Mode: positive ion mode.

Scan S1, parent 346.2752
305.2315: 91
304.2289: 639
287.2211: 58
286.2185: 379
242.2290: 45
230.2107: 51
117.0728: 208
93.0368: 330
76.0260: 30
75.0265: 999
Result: No confident match or formula. Observed at 11.2 min.

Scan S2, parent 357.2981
339.2865: 495
315.2299: 222
299.6742: 51
291.6889: 65
265.2514: 489 (C18H33O+)
249.1850: 69
247.2414: 644 (C18H31+)
245.9286: 61
205.1944: 55
177.1625: 96
165.1644: 64 (C12H21+)
163.1479: 229 (C12H19+)
161.0961: 54 (C11H13O+)
160.9356: 53
151.1483: 67 (C11H19+)
149.1318: 535 (C11H17+)
139.1118: 74 (C9H15O+)
135.1164: 968 (C10H15+)
123.1167: 272 (C9H15+)
121.1011: 999 (C9H13+)
111.1169: 98 (C8H15+)
111.0805: 112 (C7H11O+)
109.1012: 615 (C8H13+)
107.0858: 414 (C8H11+)
97.1015: 466 (C7H13+)
97.0650: 231 (C6H9O+)
95.0858: 902 (C7H11+)
93.0700: 382 (C7H9+)
83.0859: 596 (C6H11+)
81.0703: 835 (C6H9+)
79.0547: 128 (C6H7+)
71.0862: 52 (C5H11+)
69.0703: 507 (C5H9+)
67.0548: 433 (C5H7+)
57.0706: 123 (C4H9+)
55.0548: 219 (C4H7+)
Result: Lipid MG 18:1 (C21H40O4, [M+H]+); chains and positions are not fixed. Observed at 11.2 min.

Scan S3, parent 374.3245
340.2913: 95
339.2875: 799 (C21H39O3+)
265.2517: 804 (C18H33O+)
250.1717: 97
249.1631: 111
247.2407: 875 (C18H31+)
177.1632: 92 (C13H21+)
163.1486: 104 (C12H19+)
153.1266: 55 (C10H17O+)
151.1473: 83 (C11H19+)
149.1319: 490 (C11H17+)
135.1165: 755 (C10H15+)
123.1166: 214 (C9H15+)
121.1010: 999 (C9H13+)
111.1173: 67 (C8H15+)
109.1012: 510 (C8H13+)
107.0858: 298 (C8H11+)
97.1014: 359 (C7H13+)
97.0650: 58 (C6H9O+)
95.0857: 832 (C7H11+)
93.0701: 255 (C7H9+)
85.0647: 44 (C5H9O+)
83.0857: 540 (C6H11+)
81.0702: 674 (C6H9+)
79.0546: 102 (C6H7+)
69.0704: 631
67.0548: 469
57.0705: 116
55.0549: 124
Result: MG 18:1, C21H40O4, [M+NH4]+ (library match). (monoacylglycerol). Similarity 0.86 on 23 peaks. Observed at 11.2 min.

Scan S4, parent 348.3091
314.2754: 162
313.2723: 999 (C19H37O3+)
306.2290: 41
305.2318: 87
287.2205: 57
257.2468: 156 (C16H33O2+)
239.2360: 112 (C16H31O+)
230.2108: 47
221.2255: 35
151.1477: 33 (C11H19+)
137.1320: 69 (C10H17+)
123.1166: 193 (C9H15+)
111.1170: 38 (C8H15+)
109.1012: 339 (C8H13+)
97.1013: 148 (C7H13+)
96.0889: 34
95.0857: 617 (C7H11+)
93.0367: 49
85.1015: 171 (C6H13+)
83.0859: 301 (C6H11+)
81.0702: 429 (C6H9+)
77.0233: 33
76.0259: 45
75.0265: 146
71.0860: 259 (C5H11+)
69.0704: 138
67.0547: 213
57.0705: 271
Result: [M+NH4]+ of C19H38O4. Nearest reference: MG 16:0; the fit is partial. (monoacylglycerol). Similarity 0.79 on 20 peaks. Observed at 11.3 min.

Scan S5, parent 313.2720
313.2722: 999 (precursor)
257.2463: 155 (C16H33O2+)
149.0227: 295
123.1166: 126 (C9H15+)
109.1012: 239 (C8H13+)
103.0753: 75 (C5H11O2+)
97.1013: 122 (C7H13+)
95.0857: 539 (C7H11+)
92.0577: 50
91.0544: 722 (C7H7+)
89.0598: 83
85.1014: 220 (C6H13+)
83.0859: 238 (C6H11+)
81.0702: 354 (C6H9+)
71.0860: 346 (C5H11+)
69.0704: 132 (C5H9+)
67.0548: 205 (C5H7+)
57.0705: 437 (C4H9+)
57.0342: 135 (C3H5O+)
55.0547: 56 (C4H7+)
Result: Composition C19H37O3+; not identified further. Observed at 11.3 min.

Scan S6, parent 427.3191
410.3131: 153
409.3090: 568 (C28H41O2+)
392.3022: 46
391.2987: 118 (C28H39O+)
381.3134: 32
339.2296: 54
325.2141: 39
321.2209: 32
299.1991: 58 (C20H27O2+)
286.1872: 138
285.1836: 999 (C19H25O2+)
284.1761: 139 (C19H24O2+•)
283.1674: 50
267.1726: 75
265.1587: 42
246.1560: 61
245.1518: 108
229.1581: 37
227.1420: 126 (C16H19O+)
201.1274: 34
191.1060: 48 (C12H15O2+)
163.1474: 149 (C12H19+)
149.1320: 30
135.1160: 52 (C10H15+)
133.1011: 34
123.1166: 37
121.1009: 76 (C9H13+)
109.1010: 47 (C8H13+)
107.0854: 106 (C8H11+)
95.0857: 80 (C7H11+)
93.0700: 74 (C7H9+)
83.0858: 140 (C6H11+)
81.0702: 116 (C6H9+)
69.0704: 365 (C5H9+)
67.0547: 37
57.0705: 37
Result: Composition C28H43O3+; not identified further. Observed at 11.3 min.

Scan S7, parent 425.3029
425.3033: 298 (precursor)
407.2952: 151 (C28H39O2+)
391.3001: 101
300.1707: 108 (C19H24O3+•)
283.1685: 111 (C19H23O2+)
261.1472: 426 (C16H21O3+)
246.1555: 167
245.1525: 999 (C16H21O2+)
244.1445: 567 (C16H20O2+•)
243.1356: 155
227.1417: 139
203.1786: 241 (C15H23+)
203.1060: 294 (C13H15O2+)
189.0907: 118 (C12H13O2+)
187.1111: 318 (C13H15O+)
185.1316: 204 (C14H17+)
163.1474: 710 (C12H19+)
161.1324: 115 (C12H17+)
149.1321: 162 (C11H17+)
147.1162: 174 (C11H15+)
137.1322: 94 (C10H17+)
135.1164: 345 (C10H15+)
133.1006: 179 (C10H13+)
123.1167: 149 (C9H15+)
121.1009: 386 (C9H13+)
119.0852: 130 (C9H11+)
109.1010: 347 (C8H13+)
107.0855: 563 (C8H11+)
105.0701: 92 (C8H9+)
97.0652: 109 (C6H9O+)
95.0857: 478 (C7H11+)
93.0700: 439 (C7H9+)
83.0859: 273 (C6H11+)
81.0702: 356 (C6H9+)
69.0704: 549 (C5H9+)
67.0546: 123 (C5H7+)
Result: Best ion formula, uncertain: C28H41O3+. Observed at 11.3 min.

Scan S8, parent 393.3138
393.3141: 643 (precursor)
375.3041: 53 (C28H39+)
269.1862: 183
268.1813: 999 (C19H24O+•)
267.1741: 111 (C19H23O+)
253.1582: 36
251.1784: 31
249.1631: 31
215.1419: 41 (C15H19O+)
211.1474: 38
199.1110: 49 (C14H15O+)
109.1011: 50 (C8H13+)
95.0854: 32
83.0859: 78 (C6H11+)
69.0704: 185 (C5H9+)
57.0702: 32
Result: Composition C28H41O+; not identified further. Observed at 11.4 min.

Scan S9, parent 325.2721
284.3471: 81
279.2317: 172 (C18H31O2+)
261.2210: 119 (C18H29O+)
257.7495: 84
251.2355: 127 (C17H31O+)
243.2092: 94
233.2269: 78 (C17H29+)
183.1373: 990 (C11H19O2+)
173.1328: 94 (C13H17+)
169.1581: 115 (C11H21O+)
151.1476: 96 (C11H19+)
147.1170: 117 (C11H15+)
139.1117: 72 (C9H15O+)
135.1165: 548 (C10H15+)
125.0795: 75
123.1164: 279 (C9H15+)
121.1012: 622 (C9H13+)
109.1013: 504 (C8H13+)
107.0856: 324 (C8H11+)
97.1012: 78 (C7H13+)
95.0858: 685 (C7H11+)
93.0703: 394 (C7H9+)
83.0859: 147 (C6H11+)
81.0703: 999 (C6H9+)
79.0547: 324 (C6H7+)
71.0860: 570 (C5H11+)
69.0704: 178 (C5H9+)
67.0548: 667 (C5H7+)
64.9583: 51
63.0876: 61
57.0704: 406 (C4H9+)
Result: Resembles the [M+H-H2O]+ spectrum of 8-hydroxy-8-(3-octyloxiran-2-yl)octanoic acid (CCCCCCCCC1OC1C(O)CCCCCCC(=O)O, m/z 297.2424); the precursor differs by +C2H4. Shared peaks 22, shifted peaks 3. Ion formula C20H37O3+. Treat the relationship as a lead only. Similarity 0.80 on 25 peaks. Observed at 11.4 min.

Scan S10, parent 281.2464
263.2363: 376 (C18H31O+)
245.2256: 694 (C18H29+)
189.1638: 185
179.1427: 89 (C12H19O+)
175.1481: 257
165.1274: 195 (C11H17O+)
163.1481: 188 (C12H19+)
161.1319: 454
151.0284: 92
150.0261: 716
149.1320: 393 (C11H17+)
149.0229: 725
147.1161: 467 (C11H15+)
137.1318: 104 (C10H17+)
137.0962: 76 (C9H13O+)
135.1166: 315 (C10H15+)
133.1005: 369 (C10H13+)
123.1166: 270 (C9H15+)
121.1013: 303 (C9H13+)
119.0851: 389 (C9H11+)
111.1169: 245 (C8H15+)
111.0804: 113 (C7H11O+)
109.1010: 483 (C8H13+)
107.0856: 270 (C8H11+)
105.0702: 82 (C8H9+)
97.1013: 795 (C7H13+)
95.0858: 830 (C7H11+)
93.0700: 151 (C7H9+)
91.0544: 186 (C7H7+)
83.0859: 825 (C6H11+)
81.0702: 741 (C6H9+)
71.0861: 91 (C5H11+)
69.0704: 999 (C5H9+)
67.0548: 312 (C5H7+)
57.0705: 298 (C4H9+)
55.0550: 362 (C4H7+)
Result: Composition C18H33O2+; not identified further. Likely class: Fatty Acyls. Observed at 11.7 min.

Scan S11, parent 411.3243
411.3265: 291 (precursor)
393.3137: 82 (C28H41O+)
354.2856: 164
353.2822: 999 (C25H37O+)
341.2831: 77 (C24H37O+)
287.2009: 73 (C19H27O2+)
285.1808: 67
269.1886: 151 (C19H25O+)
268.1780: 45
267.1740: 58 (C19H23O+)
230.1616: 47
229.1581: 249 (C16H21O+)
227.1428: 102 (C16H19O+)
201.1272: 38
191.1061: 286 (C12H15O2+)
187.1116: 59 (C13H15O+)
175.1122: 67 (C12H15O+)
173.0957: 126 (C12H13O+)
161.0953: 84 (C11H13O+)
149.1324: 51 (C11H17+)
147.0799: 100 (C10H11O+)
135.0801: 478 (C9H11O+)
121.0647: 127 (C8H9O+)
109.1014: 60 (C8H13+)
107.0859: 62 (C8H11+)
95.0859: 62 (C7H11+)
83.0860: 231 (C6H11+)
81.0704: 97 (C6H9+)
69.0704: 604 (C5H9+)
67.0548: 43 (C5H7+)
57.0706: 78 (C4H9+)
55.0549: 39
Result: Composition C28H43O2+; not identified further. Observed at 12.1 min.

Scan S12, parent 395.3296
395.3297: 999 (precursor)
290.7357: 23
269.1875: 78
241.1581: 29 (C17H21O+)
213.1634: 29 (C16H21+)
211.1466: 27
210.1370: 22
201.1285: 20
199.1470: 28 (C15H19+)
197.1316: 20 (C15H17+)
185.1317: 22 (C14H17+)
175.1113: 39 (C12H15O+)
173.0962: 26 (C12H13O+)
159.1168: 27 (C12H15+)
157.1001: 29 (C12H13+)
147.1171: 22 (C11H15+)
125.1328: 24 (C9H17+)
123.1642: 18
121.1010: 19 (C9H13+)
109.1013: 27 (C8H13+)
97.0651: 34 (C6H9O+)
95.0857: 30 (C7H11+)
83.0859: 78 (C6H11+)
81.0704: 31 (C6H9+)
71.0616: 16
69.0704: 230 (C5H9+)
61.8856: 17
57.0704: 29 (C4H9+)
Result: Composition C28H43O+; not identified further. Likely class: Steroids and steroid derivatives. Observed at 12.2 min.
Structure candidates for C28H42O [M+H]+, most likely first: CC(C)C(C)C=CC(C)C1CCC2C3C=CC4=CC(=O)CCC4(C)C3CCC12C (14%); something else (86%)

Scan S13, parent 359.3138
342.3058: 44
341.3036: 430 (C21H41O3+)
285.2798: 51 (C18H37O2+)
137.1325: 52 (C10H17+)
123.1168: 215 (C9H15+)
111.1170: 140 (C8H15+)
109.1011: 494 (C8H13+)
97.1013: 350 (C7H13+)
96.0891: 40
95.0858: 999 (C7H11+)
85.1015: 299 (C6H13+)
83.0860: 328 (C6H11+)
81.0703: 618 (C6H9+)
71.0861: 527 (C5H11+)
69.0705: 246 (C5H9+)
67.0548: 353 (C5H7+)
57.0706: 775 (C4H9+)
57.0341: 51 (C3H5O+)
55.0548: 132 (C4H7+)
Result: Lipid MG 18:0 (C21H42O4, [M+H]+), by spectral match. Belongs to monoacylglycerol. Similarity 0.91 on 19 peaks. Observed at 12.2 min.

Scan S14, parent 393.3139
393.3140: 666 (precursor)
375.3028: 77 (C28H39+)
269.1865: 191
268.1812: 999 (C19H24O+•)
267.1744: 92 (C19H23O+)
253.1588: 52 (C18H21O+)
227.1424: 32
215.1425: 51 (C15H19O+)
211.1483: 43 (C16H19+)
199.1109: 36
173.0957: 184 (C12H13O+)
149.0229: 51
109.1013: 53 (C8H13+)
83.0859: 75 (C6H11+)
69.0704: 225 (C5H9+)
Result: Composition C28H41O+; not identified further. Observed at 12.6 min.

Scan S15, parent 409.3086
409.3087: 174 (precursor)
339.2303: 132 (C23H31O2+)
321.2206: 47 (C23H29O+)
286.1877: 64
285.1837: 398 (C19H25O2+)
284.1752: 125
283.1683: 236 (C19H23O2+)
269.1526: 50 (C18H21O2+)
267.1729: 75 (C19H23O+)
257.1536: 48 (C17H21O2+)
243.1374: 96 (C16H19O2+)
231.1377: 41 (C15H19O2+)
229.1219: 115 (C15H17O2+)
217.1217: 110 (C14H17O2+)
203.1059: 176 (C13H15O2+)
191.1061: 67 (C12H15O2+)
190.0936: 73
189.0904: 815 (C12H13O2+)
177.0906: 52 (C11H13O2+)
161.0956: 53 (C11H13O+)
149.1320: 84 (C11H17+)
147.1163: 86 (C11H15+)
137.0592: 137 (C8H9O2+)
135.1165: 47 (C10H15+)
133.1008: 270 (C10H13+)
123.1166: 119 (C9H15+)
121.1010: 50 (C9H13+)
109.1012: 136 (C8H13+)
107.0856: 124 (C8H11+)
95.0857: 89 (C7H11+)
93.0703: 47 (C7H9+)
83.0859: 281 (C6H11+)
81.0702: 115 (C6H9+)
69.0704: 999 (C5H9+)
67.0548: 73 (C5H7+)
57.0705: 99 (C4H9+)
Result: Composition C28H41O2+; not identified further. Likely class: Steroids and steroid derivatives. Observed at 12.6 min.

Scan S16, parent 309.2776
264.2394: 72
263.2361: 443 (C18H31O+)
246.2279: 74
245.2257: 745 (C18H29+)
189.1636: 180
179.1427: 80 (C12H19O+)
175.1476: 273
165.1271: 146 (C11H17O+)
163.1481: 244 (C12H19+)
161.1321: 303 (C12H17+)
149.1319: 363 (C11H17+)
147.1164: 317 (C11H15+)
137.1319: 136 (C10H17+)
137.0954: 86 (C9H13O+)
135.1164: 264 (C10H15+)
133.1008: 381 (C10H13+)
123.1166: 310 (C9H15+)
121.1009: 383 (C9H13+)
119.0854: 246 (C9H11+)
111.1171: 187 (C8H15+)
111.0802: 139 (C7H11O+)
109.1011: 484 (C8H13+)
107.0856: 251 (C8H11+)
105.0701: 160 (C8H9+)
97.1014: 496 (C7H13+)
97.0650: 86 (C6H9O+)
95.0857: 763 (C7H11+)
93.0700: 240 (C7H9+)
91.0544: 141 (C7H7+)
83.0858: 513 (C6H11+)
81.0702: 999 (C6H9+)
79.0547: 80 (C6H7+)
69.0704: 633 (C5H9+)
67.0547: 509 (C5H7+)
57.0705: 152 (C4H9+)
55.0548: 250 (C4H7+)
Result: C20H37O2+; most likely C20H36O2 as [M+H]+. No structure assigned. Likely class: Fatty Acyls. Observed at 12.7 min.

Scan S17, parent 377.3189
377.3185: 200 (precursor)
293.2266: 127 (C22H29+)
253.1937: 233 (C19H25+)
252.1861: 262 (C19H24+•)
251.1791: 289 (C19H23+)
225.1628: 105 (C17H21+)
213.1623: 32
211.1474: 54 (C16H19+)
209.1318: 37
199.1483: 51 (C15H19+)
195.1167: 46 (C15H15+)
185.1325: 50 (C14H17+)
183.1166: 115 (C14H15+)
157.1010: 108 (C12H13+)
145.1010: 32
131.0851: 33
125.1325: 39
123.1168: 38
121.1010: 43 (C9H13+)
109.1015: 134 (C8H13+)
107.0858: 45 (C8H11+)
100.1123: 106
95.0856: 96 (C7H11+)
83.0860: 344 (C6H11+)
81.0703: 237 (C6H9+)
69.0704: 999 (C5H9+)
67.0547: 47 (C5H7+)
57.0704: 126 (C4H9+)
55.0548: 39
Result: Composition C28H41+; not identified further. Observed at 12.8 min.

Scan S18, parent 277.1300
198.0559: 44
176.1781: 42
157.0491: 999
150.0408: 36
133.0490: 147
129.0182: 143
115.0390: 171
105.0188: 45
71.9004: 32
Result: No confident match or formula. Observed at 12.8 min.

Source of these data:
Organisms in the study include: Bacteria, Fungi
MS platform: Q Exactive Plus
Material: building material coupon swab
Setting: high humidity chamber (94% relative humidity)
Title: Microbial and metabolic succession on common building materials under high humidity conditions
